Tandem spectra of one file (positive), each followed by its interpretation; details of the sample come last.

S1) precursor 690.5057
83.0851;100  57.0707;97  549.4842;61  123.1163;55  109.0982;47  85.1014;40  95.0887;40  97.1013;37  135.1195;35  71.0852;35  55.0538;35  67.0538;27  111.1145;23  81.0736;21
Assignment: [M+H]+ of PE 32:1, C37H72NO8P (rule-based lipid annotation). Retention time: 27.1 min.
Assigned peaks: 55.0538 C4H7+; 57.0707 C4H9+; 67.0538 C5H7+; 71.0852 C5H11+; 83.0851 C6H11+; 85.1014 C6H13+; 97.1013 C7H13+; 123.1163 C9H15+; 549.4842 C35H65O4+ loss of C2H8NO4P

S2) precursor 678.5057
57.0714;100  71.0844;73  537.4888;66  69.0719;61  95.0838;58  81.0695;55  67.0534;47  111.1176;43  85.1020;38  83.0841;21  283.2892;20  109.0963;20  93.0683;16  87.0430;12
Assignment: Lipid: PE 31:0 (C36H72NO8P, [M+H]+). Retention time: 27.4 min.
Assigned peaks: 57.0714 C4H9+; 67.0534 C5H7+; 71.0844 C5H11+; 81.0695 C6H9+; 83.0841 C6H11+; 85.1020 C6H13+; 87.0430 C4H7O2+; 93.0683 C7H9+; 95.0838 C7H11+; 111.1176 C8H15+; 537.4888 C34H65O4+ loss of C2H8NO4P

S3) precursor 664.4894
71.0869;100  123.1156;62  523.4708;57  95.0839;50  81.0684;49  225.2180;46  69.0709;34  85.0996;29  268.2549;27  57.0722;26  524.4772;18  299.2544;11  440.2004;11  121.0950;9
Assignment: [M+H]+ of PE 30:0, C35H70NO8P (rule-based lipid annotation). Only the total of carbons and double bonds is known. Retention time: 27.4 min.
Assigned peaks: 69.0709 C5H9+; 71.0869 C5H11+; 81.0684 C6H9+; 85.0996 C6H13+; 95.0839 C7H11+; 123.1156 C9H15+; 299.2544 C18H35O3+; 523.4708 C33H63O4+ loss of C2H8NO4P

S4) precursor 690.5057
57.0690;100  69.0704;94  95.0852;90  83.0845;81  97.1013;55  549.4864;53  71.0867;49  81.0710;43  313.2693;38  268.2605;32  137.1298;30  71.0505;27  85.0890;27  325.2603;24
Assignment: Level 3: PE 32:1 | C37H72NO8P | [M+H]+. Sum composition; the individual chains are not resolved. Retention time: 27.4 min.
Assigned peaks: 57.0690 C4H9+; 69.0704 C5H9+; 71.0505 C4H7O+; 71.0867 C5H11+; 81.0710 C6H9+; 83.0845 C6H11+; 95.0852 C7H11+; 97.1013 C7H13+; 268.2605 C17H34NO+; 549.4864 C35H65O4+ loss of C2H8NO4P

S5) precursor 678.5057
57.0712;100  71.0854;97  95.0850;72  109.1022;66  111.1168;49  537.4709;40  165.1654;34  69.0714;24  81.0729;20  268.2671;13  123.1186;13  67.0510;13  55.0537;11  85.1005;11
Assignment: C36H73NO8P+; most likely C36H72NO8P as [M+H]+. No structure assigned. Class: Glycerophospholipids. Retention time: 27.6 min.
Assigned peaks: 55.0537 C4H7+; 57.0712 C4H9+; 69.0714 C5H9+; 71.0854 C5H11+; 85.1005 C6H13+; 95.0850 C7H11+; 109.1022 C8H13+; 111.1168 C8H15+; 165.1654 C12H21+

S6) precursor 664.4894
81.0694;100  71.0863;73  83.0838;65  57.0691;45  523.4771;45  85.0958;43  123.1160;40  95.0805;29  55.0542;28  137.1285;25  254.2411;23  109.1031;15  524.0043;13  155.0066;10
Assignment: Fragments are those of a phosphatidylethanolamine. Mass fits PE 30:0, C35H70NO8P, as [M+H]+. Retention time: 27.6 min.
Assigned peaks: 55.0542 C4H7+; 57.0691 C4H9+; 71.0863 C5H11+; 81.0694 C6H9+; 83.0838 C6H11+; 123.1160 C9H15+; 523.4771 C33H63O4+ loss of C2H8NO4P

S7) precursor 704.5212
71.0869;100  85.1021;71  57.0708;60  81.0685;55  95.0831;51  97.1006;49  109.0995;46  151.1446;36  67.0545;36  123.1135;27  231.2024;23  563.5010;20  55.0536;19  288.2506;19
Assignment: C38H75NO8P+; most likely C38H74NO8P as [M+H]+. No structure assigned. Class: Glycerophospholipids. Retention time: 27.6 min.
Assigned peaks: 55.0536 C4H7+; 57.0708 C4H9+; 67.0545 C5H7+; 71.0869 C5H11+; 81.0685 C6H9+; 85.1021 C6H13+; 97.1006 C7H13+; 109.0995 C8H13+; 288.2506 C16H34NO3+; 563.5010 C36H67O4+ loss of C2H8NO4P

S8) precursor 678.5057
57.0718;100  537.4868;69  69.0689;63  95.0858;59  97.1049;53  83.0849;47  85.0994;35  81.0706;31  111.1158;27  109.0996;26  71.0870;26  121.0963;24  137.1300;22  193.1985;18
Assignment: Level 3: PE 31:0 | C36H72NO8P | [M+H]+. Retention time: 27.7 min.
Assigned peaks: 69.0689 C5H9+; 71.0870 C5H11+; 81.0706 C6H9+; 83.0849 C6H11+; 85.0994 C6H13+; 95.0858 C7H11+; 109.0996 C8H13+; 111.1158 C8H15+; 537.4868 C34H65O4+ loss of C2H8NO4P

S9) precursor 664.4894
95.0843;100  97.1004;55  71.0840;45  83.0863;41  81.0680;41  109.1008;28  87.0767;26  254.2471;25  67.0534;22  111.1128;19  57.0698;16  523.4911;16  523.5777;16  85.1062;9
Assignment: [M+H]+ of PE 30:0, C35H70NO8P. Retention time: 27.7 min.
Assigned peaks: 57.0698 C4H9+; 67.0534 C5H7+; 71.0840 C5H11+; 81.0680 C6H9+; 83.0863 C6H11+; 95.0843 C7H11+; 97.1004 C7H13+; 109.1008 C8H13+; 254.2471 C16H32NO+

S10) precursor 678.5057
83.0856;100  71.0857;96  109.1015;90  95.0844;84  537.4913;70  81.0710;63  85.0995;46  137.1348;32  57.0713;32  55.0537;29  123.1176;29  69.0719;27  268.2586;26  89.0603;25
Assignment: phosphatidylethanolamine; PE 31:0; C36H72NO8P; [M+H]+. Retention time: 27.8 min.
Assigned peaks: 55.0537 C4H7+; 57.0713 C4H9+; 71.0857 C5H11+; 81.0710 C6H9+; 83.0856 C6H11+; 85.0995 C6H13+; 95.0844 C7H11+; 109.1015 C8H13+; 123.1176 C9H15+; 537.4913 C34H65O4+ loss of C2H8NO4P

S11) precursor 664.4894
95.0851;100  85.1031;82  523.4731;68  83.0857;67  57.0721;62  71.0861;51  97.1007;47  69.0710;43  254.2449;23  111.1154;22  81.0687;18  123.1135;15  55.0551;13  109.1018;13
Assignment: PE 30:0, C35H70NO8P, [M+H]+; phosphatidylethanolamine by its class-specific fragments. Retention time: 27.8 min.
Assigned peaks: 55.0551 C4H7+; 69.0710 C5H9+; 71.0861 C5H11+; 81.0687 C6H9+; 83.0857 C6H11+; 95.0851 C7H11+; 97.1007 C7H13+; 109.1018 C8H13+; 111.1154 C8H15+; 254.2449 C16H32NO+; 523.4731 C33H63O4+ loss of C2H8NO4P

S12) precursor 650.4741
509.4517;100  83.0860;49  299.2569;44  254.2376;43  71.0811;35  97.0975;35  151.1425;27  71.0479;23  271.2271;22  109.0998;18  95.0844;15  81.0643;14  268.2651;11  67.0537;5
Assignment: PE 29:0, C34H68NO8P, [M+H]+; phosphatidylethanolamine by its class-specific fragments. Sum composition; the individual chains are not resolved. Retention time: 27.8 min.
Assigned peaks: 67.0537 C5H7+; 71.0479 C4H7O+; 83.0860 C6H11+; 95.0844 C7H11+; 109.0998 C8H13+; 268.2651 C17H34NO+; 271.2271 C16H31O3+; 299.2569 C18H35O3+; 509.4517 C32H61O4+ loss of C2H8NO4P

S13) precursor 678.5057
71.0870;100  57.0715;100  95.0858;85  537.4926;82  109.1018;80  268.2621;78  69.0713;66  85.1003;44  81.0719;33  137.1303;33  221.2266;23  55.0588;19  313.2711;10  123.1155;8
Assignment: [M+H]+ of PE 31:0, C36H72NO8P (rule-based lipid annotation). Retention time: 27.9 min.
Assigned peaks: 57.0715 C4H9+; 69.0713 C5H9+; 71.0870 C5H11+; 85.1003 C6H13+; 95.0858 C7H11+; 109.1018 C8H13+; 123.1155 C9H15+; 221.2266 C16H29+; 268.2621 C17H34NO+; 313.2711 C19H37O3+; 537.4926 C34H65O4+ loss of C2H8NO4P

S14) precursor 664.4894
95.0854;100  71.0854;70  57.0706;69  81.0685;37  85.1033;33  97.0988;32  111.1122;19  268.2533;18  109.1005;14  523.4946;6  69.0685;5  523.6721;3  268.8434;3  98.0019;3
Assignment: Composition C35H71NO8P+; not identified further. Class: Glycerophospholipids. Retention time: 28.0 min.
Assigned peaks: 57.0706 C4H9+; 69.0685 C5H9+; 71.0854 C5H11+; 81.0685 C6H9+; 95.0854 C7H11+; 109.1005 C8H13+

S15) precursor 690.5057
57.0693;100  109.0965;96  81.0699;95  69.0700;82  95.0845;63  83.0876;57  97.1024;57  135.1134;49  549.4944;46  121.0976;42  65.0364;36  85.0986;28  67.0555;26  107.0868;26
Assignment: PE 32:1, C37H72NO8P, [M+H]+; phosphatidylethanolamine by its class-specific fragments. Retention time: 28.0 min.
Assigned peaks: 57.0693 C4H9+; 67.0555 C5H7+; 69.0700 C5H9+; 81.0699 C6H9+; 95.0845 C7H11+; 97.1024 C7H13+; 107.0868 C8H11+; 549.4944 C32H70O4P+ loss of C5H3NO4

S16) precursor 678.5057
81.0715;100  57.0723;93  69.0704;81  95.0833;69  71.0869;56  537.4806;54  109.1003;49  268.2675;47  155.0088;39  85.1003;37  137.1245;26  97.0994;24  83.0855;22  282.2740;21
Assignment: PE 31:0, C36H72NO8P, [M+H]+; phosphatidylethanolamine by its class-specific fragments. Retention time: 28.0 min.
Assigned peaks: 69.0704 C5H9+; 71.0869 C5H11+; 81.0715 C6H9+; 83.0855 C6H11+; 85.1003 C6H13+; 97.0994 C7H13+; 109.1003 C8H13+; 155.0088 C3H8O5P+

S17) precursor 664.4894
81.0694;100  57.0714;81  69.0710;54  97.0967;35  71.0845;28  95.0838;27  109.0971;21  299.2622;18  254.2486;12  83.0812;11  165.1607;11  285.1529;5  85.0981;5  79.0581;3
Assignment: [M+H]+ of PE 30:0, C35H70NO8P. Retention time: 28.2 min.
Assigned peaks: 57.0714 C4H9+; 69.0710 C5H9+; 71.0845 C5H11+; 81.0694 C6H9+; 95.0838 C7H11+; 254.2486 C16H32NO+

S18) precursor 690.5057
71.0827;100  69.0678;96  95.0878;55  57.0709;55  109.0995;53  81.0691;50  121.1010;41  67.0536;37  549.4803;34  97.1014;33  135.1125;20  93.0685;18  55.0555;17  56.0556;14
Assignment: Level 3: PE 32:1 | C37H72NO8P | [M+H]+. Retention time: 28.2 min.
Assigned peaks: 55.0555 C4H7+; 57.0709 C4H9+; 67.0536 C5H7+; 81.0691 C6H9+; 93.0685 C7H9+; 97.1014 C7H13+; 109.0995 C8H13+; 121.1010 C9H13+

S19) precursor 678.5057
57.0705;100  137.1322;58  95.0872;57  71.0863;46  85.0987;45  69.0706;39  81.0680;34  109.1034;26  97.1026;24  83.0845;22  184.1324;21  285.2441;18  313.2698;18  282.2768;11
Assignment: C36H73NO8P+; most likely C36H72NO8P as [M+H]+. No structure assigned. Class: Glycerophospholipids. Retention time: 28.2 min.
Assigned peaks: 57.0705 C4H9+; 69.0706 C5H9+; 71.0863 C5H11+; 81.0680 C6H9+; 83.0845 C6H11+; 95.0872 C7H11+; 97.1026 C7H13+; 137.1322 C10H17+; 184.1324 C10H18NO2+; 282.2768 C18H36NO+; 285.2441 C17H33O3+; 313.2698 C19H37O3+

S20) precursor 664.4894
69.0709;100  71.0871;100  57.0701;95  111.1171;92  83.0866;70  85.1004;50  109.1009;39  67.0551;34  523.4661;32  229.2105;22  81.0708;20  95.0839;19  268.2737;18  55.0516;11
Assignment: Lipid: PE 30:0 (C35H70NO8P, [M+H]+). Sum composition; the individual chains are not resolved. Retention time: 28.2 min.
Assigned peaks: 57.0701 C4H9+; 67.0551 C5H7+; 69.0709 C5H9+; 71.0871 C5H11+; 81.0708 C6H9+; 83.0866 C6H11+; 85.1004 C6H13+; 95.0839 C7H11+; 109.1009 C8H13+; 111.1171 C8H15+

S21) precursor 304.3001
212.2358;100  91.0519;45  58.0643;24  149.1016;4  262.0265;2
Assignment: Composition C21H38N+; not identified further. Class: Benzene and substituted derivatives. Retention time: 28.2 min.
Assigned peaks: 58.0643 C3H8N+; 212.2358 C14H30N+ loss of C7H8

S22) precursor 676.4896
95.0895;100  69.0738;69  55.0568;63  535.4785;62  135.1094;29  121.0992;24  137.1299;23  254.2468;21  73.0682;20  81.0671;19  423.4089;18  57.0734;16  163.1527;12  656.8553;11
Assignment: [M+H]+ of PE 31:1, C36H70NO8P (rule-based lipid annotation). Retention time: 28.3 min.
Assigned peaks: 121.0992 C9H13+; 254.2468 C16H32NO+; 535.4785 C31H68O4P+ loss of C5H3NO4

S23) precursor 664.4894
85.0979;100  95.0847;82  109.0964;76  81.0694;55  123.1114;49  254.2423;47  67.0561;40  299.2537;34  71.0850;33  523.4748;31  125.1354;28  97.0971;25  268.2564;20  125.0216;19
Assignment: Level 3: PE 30:0 | C35H70NO8P | [M+H]+. Retention time: 28.4 min.
Assigned peaks: 71.0850 C5H11+; 81.0694 C6H9+; 95.0847 C7H11+; 125.0216 C6H5O3+; 523.4748 C33H63O4+ loss of C2H8NO4P

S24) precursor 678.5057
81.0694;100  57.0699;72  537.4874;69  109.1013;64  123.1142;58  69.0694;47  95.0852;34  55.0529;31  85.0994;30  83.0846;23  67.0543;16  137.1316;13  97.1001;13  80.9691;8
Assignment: phosphatidylethanolamine; PE 31:0; C36H72NO8P; [M+H]+. Retention time: 28.4 min.
Assigned peaks: 55.0529 C4H7+; 57.0699 C4H9+; 67.0543 C5H7+; 69.0694 C5H9+; 81.0694 C6H9+; 83.0846 C6H11+; 85.0994 C6H13+; 95.0852 C7H11+; 97.1001 C7H13+; 109.1013 C8H13+; 137.1316 C10H17+; 537.4874 C34H65O4+ loss of C2H8NO4P

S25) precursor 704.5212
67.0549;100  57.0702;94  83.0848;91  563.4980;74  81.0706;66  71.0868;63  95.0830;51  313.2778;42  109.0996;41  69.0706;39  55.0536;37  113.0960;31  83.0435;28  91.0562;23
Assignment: Fragments are those of a phosphatidylethanolamine. Mass fits PE 33:1, C38H74NO8P, as [M+H]+. Retention time: 28.5 min.
Assigned peaks: 55.0536 C4H7+; 57.0702 C4H9+; 67.0549 C5H7+; 69.0706 C5H9+; 71.0868 C5H11+; 81.0706 C6H9+; 83.0848 C6H11+; 109.0996 C8H13+; 113.0960 C7H13O+

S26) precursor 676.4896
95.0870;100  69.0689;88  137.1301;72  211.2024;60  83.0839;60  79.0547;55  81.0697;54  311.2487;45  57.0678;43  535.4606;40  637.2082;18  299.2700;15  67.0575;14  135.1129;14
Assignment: Composition C36H71NO8P+; not identified further. Class: Glycerophospholipids. Retention time: 28.5 min.
Assigned peaks: 69.0689 C5H9+; 79.0547 C6H7+; 81.0697 C6H9+; 83.0839 C6H11+; 95.0870 C7H11+; 299.2700 C22H35+

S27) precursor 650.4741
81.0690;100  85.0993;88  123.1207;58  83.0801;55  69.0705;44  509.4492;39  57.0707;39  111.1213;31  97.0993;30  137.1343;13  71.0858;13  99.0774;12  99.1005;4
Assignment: PE 29:0, C34H68NO8P, [M+H]+; phosphatidylethanolamine by its class-specific fragments. Only the total of carbons and double bonds is known. Retention time: 28.5 min.
Assigned peaks: 57.0707 C4H9+; 69.0705 C5H9+; 71.0858 C5H11+; 81.0690 C6H9+; 85.0993 C6H13+; 97.0993 C7H13+

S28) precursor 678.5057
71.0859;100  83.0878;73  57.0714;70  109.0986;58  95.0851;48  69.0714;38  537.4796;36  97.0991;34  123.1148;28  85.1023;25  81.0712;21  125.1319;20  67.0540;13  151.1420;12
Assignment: phosphatidylethanolamine; PE 31:0; C36H72NO8P; [M+H]+. Retention time: 28.6 min.
Assigned peaks: 57.0714 C4H9+; 67.0540 C5H7+; 69.0714 C5H9+; 71.0859 C5H11+; 81.0712 C6H9+; 85.1023 C6H13+; 95.0851 C7H11+; 97.0991 C7H13+; 123.1148 C9H15+; 125.1319 C9H17+

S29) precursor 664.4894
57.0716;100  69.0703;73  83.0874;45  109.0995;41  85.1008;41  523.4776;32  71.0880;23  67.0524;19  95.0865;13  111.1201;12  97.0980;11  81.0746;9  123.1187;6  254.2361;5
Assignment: Fragments are those of a phosphatidylethanolamine. Mass fits PE 30:0, C35H70NO8P, as [M+H]+. Retention time: 28.6 min.
Assigned peaks: 57.0716 C4H9+; 67.0524 C5H7+; 69.0703 C5H9+; 85.1008 C6H13+; 95.0865 C7H11+; 109.0995 C8H13+

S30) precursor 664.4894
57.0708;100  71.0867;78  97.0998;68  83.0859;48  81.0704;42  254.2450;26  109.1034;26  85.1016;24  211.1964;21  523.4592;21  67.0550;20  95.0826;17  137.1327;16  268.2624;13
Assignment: [M+H]+ of PE 30:0, C35H70NO8P. Retention time: 28.6 min.
Assigned peaks: 57.0708 C4H9+; 67.0550 C5H7+; 71.0867 C5H11+; 81.0704 C6H9+; 83.0859 C6H11+; 85.1016 C6H13+; 97.0998 C7H13+; 137.1327 C10H17+; 254.2450 C16H32NO+; 268.2624 C17H34NO+

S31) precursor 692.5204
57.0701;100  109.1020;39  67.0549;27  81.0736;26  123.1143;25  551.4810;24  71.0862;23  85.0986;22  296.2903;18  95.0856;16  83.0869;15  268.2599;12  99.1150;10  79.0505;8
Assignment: Composition C37H75NO8P+; not identified further. Class: Glycerophospholipids. Retention time: 28.7 min.
Assigned peaks: 57.0701 C4H9+; 67.0549 C5H7+; 71.0862 C5H11+; 83.0869 C6H11+; 95.0856 C7H11+; 99.1150 C7H15+; 109.1020 C8H13+; 268.2599 C17H34NO+; 551.4810 C31H68O5P+ loss of C6H7NO3

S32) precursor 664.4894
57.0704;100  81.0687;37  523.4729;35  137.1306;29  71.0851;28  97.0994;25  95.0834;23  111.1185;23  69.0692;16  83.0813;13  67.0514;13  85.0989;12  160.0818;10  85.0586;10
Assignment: PE 30:0, C35H70NO8P, [M+H]+; phosphatidylethanolamine by its class-specific fragments. Retention time: 28.8 min.
Assigned peaks: 57.0704 C4H9+; 69.0692 C5H9+; 71.0851 C5H11+; 81.0687 C6H9+; 97.0994 C7H13+; 111.1185 C8H15+; 137.1306 C10H17+; 523.4729 C33H63O4+ loss of C2H8NO4P

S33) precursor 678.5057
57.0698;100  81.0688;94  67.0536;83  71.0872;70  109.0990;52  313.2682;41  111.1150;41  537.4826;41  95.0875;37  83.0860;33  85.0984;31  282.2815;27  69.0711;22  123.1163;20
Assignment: Level 3: PE 31:0 | C36H72NO8P | [M+H]+. Retention time: 28.8 min.
Assigned peaks: 57.0698 C4H9+; 67.0536 C5H7+; 69.0711 C5H9+; 71.0872 C5H11+; 81.0688 C6H9+; 83.0860 C6H11+; 111.1150 C8H15+; 123.1163 C9H15+; 282.2815 C18H36NO+

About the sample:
Species: Streptomyces sp.
Mass spectrometer: 6530A Q-TOF LC/MS
Run details: latitude and longitude as deposited: 26.59 N, 102.03 W
Data set: Mexican Actinobacterial Isolates
